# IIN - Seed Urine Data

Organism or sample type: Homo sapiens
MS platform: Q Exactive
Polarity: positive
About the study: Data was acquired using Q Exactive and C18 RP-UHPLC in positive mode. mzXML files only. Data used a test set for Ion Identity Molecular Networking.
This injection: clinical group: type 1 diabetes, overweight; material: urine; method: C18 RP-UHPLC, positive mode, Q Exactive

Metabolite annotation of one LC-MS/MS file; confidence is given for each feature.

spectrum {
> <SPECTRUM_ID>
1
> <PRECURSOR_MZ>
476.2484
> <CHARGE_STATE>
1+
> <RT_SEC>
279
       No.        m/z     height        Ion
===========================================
         1    67.0545         41    C5H7+
         2    81.0700         51    C6H9+
         3   123.1166         35   C9H15+
         4   201.1635         46  C15H21+
         5   219.1743         71 C15H23O+
         6   229.1587         19 C16H21O+
         7   247.1689        100 C16H23O2+
         8   265.1792         55 C16H25O3+
         9   283.1906         28 C16H27O4+ (loss of C6H11NO6)
        10   301.1795         22 C19H25O3+ (loss of C3H13NO7)
}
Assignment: Likely formula C22H34O10 ([M+NH4]+, ion C22H38NO10+). Estimated probability 0.97.

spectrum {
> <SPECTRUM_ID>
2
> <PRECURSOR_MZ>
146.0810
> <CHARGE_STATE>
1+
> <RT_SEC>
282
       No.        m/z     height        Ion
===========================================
         1    71.0494          8
         2    82.0652         14 C5H8N+ (loss of CH2O2 + H2O)
         3    84.9597          5
         4    85.0284          5
         5    86.0601        100 C4H8NO+ (loss of C2H4O2)
         6    87.0441          7 C4H7O2+ (loss of C2H5NO)
         7    99.0440         18
         8   100.0756         81 C5H10NO+ (loss of CH2O2)
         9   128.0704          9 C6H10NO2+ (loss of H2O)
        10   146.0811         58 C6H12NO3+ (precursor)
}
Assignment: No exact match. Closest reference: 3-hydroxybutyroyl 5-aminovaleric acid, CC(O)CC(=O)NCCCCC(=O)O ([M+H]+ 204.1230), shifted by -58.0419 (-C3H6O). That gives C6H11NO3 ([M+H]+). Treat the relationship as a lead only.

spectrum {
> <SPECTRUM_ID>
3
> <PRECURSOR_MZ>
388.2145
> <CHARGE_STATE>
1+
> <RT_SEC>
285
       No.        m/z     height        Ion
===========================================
         1    69.0704         17    C5H9+
         2    85.0284         55  C4H5O2+
         3    88.0395         23 C3H6NO2+
         4    95.0855         24   C7H11+
         5   114.0548         48 C5H8NO2+
         6   160.0602        100 C6H10NO4+
         7   235.1511         22 C15H23S+ (loss of C4H11NO5)
         8   310.1846         40 C17H28NO2S+ (loss of C2H6O3)
         9   324.1985         56 C18H30NO2S+ (loss of CH2O2 + H2O)
        10   370.2018         17
}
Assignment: Tentative composition C19H34NO5S+. This ion alone may not settle the call. Estimated probability 0.70.

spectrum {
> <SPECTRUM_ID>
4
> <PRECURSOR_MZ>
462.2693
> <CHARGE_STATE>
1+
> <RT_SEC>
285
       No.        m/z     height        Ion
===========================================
         1    67.0545         65    C5H7+
         2    81.0701         96    C6H9+
         3    95.0855         83   C7H11+
         4   109.1010         48   C8H13+
         5   121.1010         54   C9H13+
         6   123.1168         40   C9H15+
         7   135.1167         41  C10H15+
         8   137.1325         36  C10H17+
         9   251.2004        100 C16H27O2+
        10   268.2633         29 C17H34NO+ (loss of C5H6O8)
}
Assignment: Composition C22H40NO9+; not identified further. Estimated probability 0.93.

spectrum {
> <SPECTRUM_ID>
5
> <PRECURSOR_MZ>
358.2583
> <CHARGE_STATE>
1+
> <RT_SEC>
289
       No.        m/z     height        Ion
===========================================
         1    60.0812         11  C3H10N+
         2    62.0604         56  C2H8NO+
         3    81.0699         56    C6H9+
         4    85.0284         42  C4H5O2+
         5    95.0852         52   C7H11+
         6   107.0853          8   C8H11+
         7   137.1324         28  C10H17+
         8   155.1432         18 C10H19O+
         9   322.2739         43
        10   358.2588        100 C19H36NO5+ (precursor)
}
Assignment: Fragments are those of a acylcarnitine. Mass fits CAR 12:1;O, C19H35NO5, as [M+H]+.

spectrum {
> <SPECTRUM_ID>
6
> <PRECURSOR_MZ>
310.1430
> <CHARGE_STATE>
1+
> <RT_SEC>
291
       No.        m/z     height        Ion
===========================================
         1    61.0400          7
         2    81.0698          7    C6H9+
         3    85.0284         48  C4H5O2+
         4    95.0852          6   C7H11+
         5   114.0667          7
         6   117.0697         42 C9H9+ (loss of C10H11NO3)
         7   120.0807         80 C8H10N+ (loss of C11H10O3)
         8   145.0646        100 C10H9O+ (loss of C9H11NO2)
         9   166.0864         29 C9H12NO2+ (loss of C10H8O)
        10   264.1379         18 C18H18NO+ (loss of CH2O2)
}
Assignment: Likely formula C19H19NO3 ([M+H]+, ion C19H20NO3+). Class: Carboxylic acids and derivatives. Estimated probability 0.84.

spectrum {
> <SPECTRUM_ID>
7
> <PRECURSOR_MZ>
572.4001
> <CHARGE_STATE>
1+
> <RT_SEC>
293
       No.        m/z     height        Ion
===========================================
         1    59.0496         81   C3H7O+
         2   103.0752         14 C5H11O2+
         3   117.0909          8 C6H13O2+
         4   131.0702        100 C6H11O3+
         5   132.0735          4
         6   175.1329          3
         7   189.1120          4 C9H17O4+
         8   447.3463          2
}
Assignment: Likely formula C27H54O11 ([M+NH4]+, ion C27H58NO11+). Estimated probability 0.99.
Ranked candidates for C27H54O11 [M+NH4]+: CC(O)COC(C)COC(C)COC(C)COC(C)COC(C)COC(C)COC(C)COC(C)C(=O)O (in silico): 10%; CC(O)COC(C)COC(C)COC(C)C(=O)OC(C)COC(C)COC(C)COC(C)COC(C)CO: 8%; CC(O)COC(C)COC(C)COC(C)COC(C)COC(C)COC(C)COC(C)COCCC(=O)O: 7%; none of these: 75%

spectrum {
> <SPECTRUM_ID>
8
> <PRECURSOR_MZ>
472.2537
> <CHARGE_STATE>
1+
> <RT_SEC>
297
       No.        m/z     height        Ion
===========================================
         1    57.0703         11    C4H9+
         2    85.0285          6  C4H5O2+
         3   107.0490         87   C7H7O+
         4   141.0181          6  C6H5O4+
         5   149.0596        100  C9H9O2+
         6   167.0701         98 C9H11O3+
         7   168.0736          6
         8   219.1742          9 C15H23O+
         9   223.1328          8 C13H19O3+
        10   296.2200         13
}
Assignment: Likely formula C23H34O9 ([M+NH4]+, ion C23H38NO9+). Estimated probability 0.91.
Ranked candidates for C23H34O9 [M+NH4]+: CC(C)(C)c1cc(CCC(=O)OC2OC(C(=O)O)C(O)C(O)C2O)cc(C(C)(C)C)c1O (in silico): 19%; none of these: 81%

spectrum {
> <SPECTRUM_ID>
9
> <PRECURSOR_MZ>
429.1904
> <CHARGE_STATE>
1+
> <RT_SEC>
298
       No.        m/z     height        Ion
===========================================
         1    69.0337         18   C4H5O+
         2    83.0492          5   C5H7O+
         3    85.0285          7  C4H5O2+
         4   111.0440          5  C6H7O2+
         5   119.0854        100   C9H11+
         6   129.0547          7  C6H9O3+
         7   133.0646         27   C9H9O+
         8   135.0806         10  C9H11O+
         9   147.0653          7 C6H11O4+
        10   149.0593          8  C9H9O2+
}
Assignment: Composition C24H29O7+; not identified further. Estimated probability 0.94.

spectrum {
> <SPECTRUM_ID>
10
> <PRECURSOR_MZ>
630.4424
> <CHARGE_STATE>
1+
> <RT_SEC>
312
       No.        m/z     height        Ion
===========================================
         1    57.0338          2
         2    59.0495         91   C3H7O+
         3   103.0751         16 C5H11O2+
         4   117.0909          9 C6H13O2+
         5   131.0702        100 C6H11O3+
         6   175.1329          4
         7   189.1120          2
         8   365.3189          4
         9   383.3321          4
        10   447.3442          2
}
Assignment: Likely formula C30H60O12 ([M+NH4]+, ion C30H64NO12+). Estimated probability 0.95.
Ranked candidates for C30H60O12 [M+NH4]+: CC(O)COC(C)COC(C)COC(C)COC(C)COC(C)COC(C)COC(C)COC(C)COC(C)C(=O)O (in silico): 11%; CC(O)COC(C)COC(C)COC(C)COC(C)COC(C)COC(C)COC(C)COC(C)COCCC(=O)O: 4%; none of these: 85%

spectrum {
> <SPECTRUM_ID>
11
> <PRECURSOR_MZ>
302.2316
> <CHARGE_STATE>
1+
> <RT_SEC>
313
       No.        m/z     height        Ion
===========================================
         1    69.0701         15    C5H9+
         2    85.0283          6  C4H5O2+
         3    86.0964        100  C5H12N+
         4    95.0853          4
         5   107.0853          5 C8H11+ (loss of C8H21NO4)
         6   132.1018         56 C6H14NO2+ (loss of C10H18O2)
         7   135.1168          7 C10H15+ (loss of C6H17NO4)
         8   138.1326          3
         9   256.2281          4
        10   284.2216          4 C16H30NO3+ (loss of H2O)
}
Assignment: Likely formula C16H31NO4 ([M+H]+, ion C16H32NO4+). Class: Carboxylic acids and derivatives. Estimated probability 0.99.

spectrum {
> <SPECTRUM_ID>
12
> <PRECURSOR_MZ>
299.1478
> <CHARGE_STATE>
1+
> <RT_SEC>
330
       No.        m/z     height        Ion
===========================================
         1    69.0338         84   C4H5O+
         2    83.0492         27   C5H7O+
         3    85.0284         21  C4H5O2+
         4    87.0441          9  C4H7O2+
         5   107.0854         56 C8H11+ (loss of C7H12O6)
         6   111.0440         28 C6H7O2+ (loss of C9H16O4)
         7   129.0545         41 C6H9O3+ (loss of C9H14O3)
         8   135.0803        100 C9H11O+ (loss of C6H12O5)
         9   147.0650         20 C6H11O4+ (loss of C9H12O2)
        10   165.0757         11 C6H13O5+ (loss of C9H10O)
}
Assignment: Likely formula C15H22O6 ([M+H]+, ion C15H23O6+). Estimated probability 0.98.
Ranked candidates for C15H22O6 [M+H]+: Cc1ccc(C2OCC(O)C(C(O)C(O)CO)O2)cc1C: 14%; Cc1ccc(C2OC(CO)C(O)C(C(O)CO)O2)cc1C: 11%; Cc1ccc(C2OCC(O)C(C(O)C(O)CO)O2)c(C)c1: 5%; none of these: 70%

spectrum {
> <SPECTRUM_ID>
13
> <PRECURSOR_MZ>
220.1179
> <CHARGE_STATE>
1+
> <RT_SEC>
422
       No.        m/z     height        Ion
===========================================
         1    84.0809         13 C5H10N+ (loss of C4H8O5)
         2    88.0392         29 C3H6NO2+ (loss of C6H12O3)
         3    90.0550         19 C3H8NO2+ (loss of C6H10O3)
         4   105.0334        100 C7H5O+ (loss of C2H13NO4)
         5   130.0499         16 C5H8NO3+ (loss of C4H10O2)
         6   132.9698         16
         7   149.9961         18
         8   155.9334         32
         9   156.9692         32
        10   178.9748          9
}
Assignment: Likely formula C9H17NO5 ([M+H]+, ion C9H18NO5+). Estimated probability 0.92.
Ranked candidates for C9H17NO5 [M+H]+: pantothenic acid, CC(C)(CO)C(O)C(=O)NCCC(=O)O: 8%; 2-[(2,4-dihydroxy-3,3-dimethylbutanoyl)amino]propanoic acid, CC(NC(=O)C(O)C(C)(C)CO)C(=O)O: 5%; none of these: 87%

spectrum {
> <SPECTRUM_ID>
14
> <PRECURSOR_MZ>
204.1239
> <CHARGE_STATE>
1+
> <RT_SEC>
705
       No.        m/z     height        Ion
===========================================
         1   113.9635          8
         2   122.0711         41 C6H8N3+ (loss of C4H6N2)
         3   131.9741          7
         4   138.0547          8
         5   146.0709          9 C8H8N3+ (loss of C2H6N2)
         6   162.1025         15 C9H12N3+ (loss of CH2N2)
         7   162.9068          7
         8   163.0979         20 C8H11N4+ (loss of C2H3N)
         9   187.0982         17 C10H11N4+ (loss of NH3)
        10   204.1243        100 C10H14N5+ (precursor)
}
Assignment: Composition C10H14N5+; not identified further. Estimated probability 0.99.
